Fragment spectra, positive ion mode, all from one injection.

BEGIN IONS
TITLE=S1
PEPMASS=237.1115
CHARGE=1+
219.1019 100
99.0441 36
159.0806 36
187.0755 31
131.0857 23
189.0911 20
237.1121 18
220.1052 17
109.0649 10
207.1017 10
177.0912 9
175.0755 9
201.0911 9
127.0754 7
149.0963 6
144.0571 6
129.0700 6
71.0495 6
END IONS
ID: C13H17O4+; most likely C13H16O4 as [M+H]+. No structure assigned. RT = 117 s.
Peaks:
71.0495 C4H7O+
99.0441 C5H7O2+
109.0649 C7H9O+
127.0754 C7H11O2+
129.0700 C10H9+
131.0857 C10H11+
149.0963 C10H13O+
159.0806 C11H11O+
175.0755 C11H11O2+
177.0912 C11H13O2+
187.0755 C12H11O2+
189.0911 C12H13O2+
201.0911 C13H13O2+
207.1017 C12H15O3+
219.1019 C13H15O3+
237.1121 precursor

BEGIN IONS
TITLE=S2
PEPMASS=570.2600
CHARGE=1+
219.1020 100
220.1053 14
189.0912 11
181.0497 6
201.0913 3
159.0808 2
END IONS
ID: Not annotated. RT = 118 s

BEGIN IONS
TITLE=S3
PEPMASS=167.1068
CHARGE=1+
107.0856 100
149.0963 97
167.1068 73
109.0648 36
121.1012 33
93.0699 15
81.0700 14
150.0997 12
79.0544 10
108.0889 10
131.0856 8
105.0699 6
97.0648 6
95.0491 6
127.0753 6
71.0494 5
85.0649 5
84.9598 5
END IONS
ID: Composition C10H15O2+; not identified further. RT = 119 s.
Peaks:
71.0494 C4H7O+
79.0544 C6H7+
81.0700 C6H9+
85.0649 C5H9O+
93.0699 C7H9+
95.0491 C6H7O+
97.0648 C6H9O+
105.0699 C8H9+
107.0856 C8H11+
109.0648 C7H9O+
121.1012 C9H13+
127.0753 C7H11O2+
131.0856 C10H11+
149.0963 C10H13O+
167.1068 precursor

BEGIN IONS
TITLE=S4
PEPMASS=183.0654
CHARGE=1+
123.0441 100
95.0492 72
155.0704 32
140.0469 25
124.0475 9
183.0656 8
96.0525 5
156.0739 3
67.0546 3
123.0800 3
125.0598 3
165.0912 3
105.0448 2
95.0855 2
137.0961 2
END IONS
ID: C9H11O4+; most likely C9H10O4 as [M+H]+. No structure assigned. RT = 118 s.
Peaks:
95.0492 C6H7O+
123.0441 C7H7O2+
140.0469 C7H8O3+•
155.0704 C8H11O3+
183.0656 precursor
Structure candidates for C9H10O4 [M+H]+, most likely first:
29% Syringaldehyde, COc1cc(C=O)cc(OC)c1O
3% 5-hydroxy-2,4-dimethoxybenzaldehyde, COc1cc(OC)c(C=O)cc1O
3% 4-hydroxy-2,5-dimethoxybenzaldehyde, COc1cc(C=O)c(OC)cc1O
65% not listed

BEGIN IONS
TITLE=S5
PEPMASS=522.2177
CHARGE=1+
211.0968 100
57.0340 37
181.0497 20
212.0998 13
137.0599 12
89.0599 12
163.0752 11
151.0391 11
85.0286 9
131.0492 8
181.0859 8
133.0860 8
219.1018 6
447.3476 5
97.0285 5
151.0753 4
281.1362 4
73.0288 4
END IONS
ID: C22H36NO13+; most likely C22H32O13 as [M+NH4]+. No structure assigned. Class: Organooxygen compounds. RT = 115 s.
Peaks:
57.0340 C3H5O+
73.0288 C3H5O2+
85.0286 C4H5O2+
89.0599 C4H9O2+
97.0285 C5H5O2+
131.0492 C9H7O+
133.0860 C6H13O3+
137.0599 C8H9O2+
151.0391 C8H7O3+
151.0753 C9H11O2+
163.0752 C10H11O2+
181.0497 C9H9O4+
181.0859 C10H13O3+
211.0968 C11H15O4+
219.1018 C13H15O3+

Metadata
Organism or sample type: Homo sapiens
Mass spectrometer: Q Exactive
Extract: ethanol-water (9:1)
Material: oral cavity swab
Time: day 1
Method: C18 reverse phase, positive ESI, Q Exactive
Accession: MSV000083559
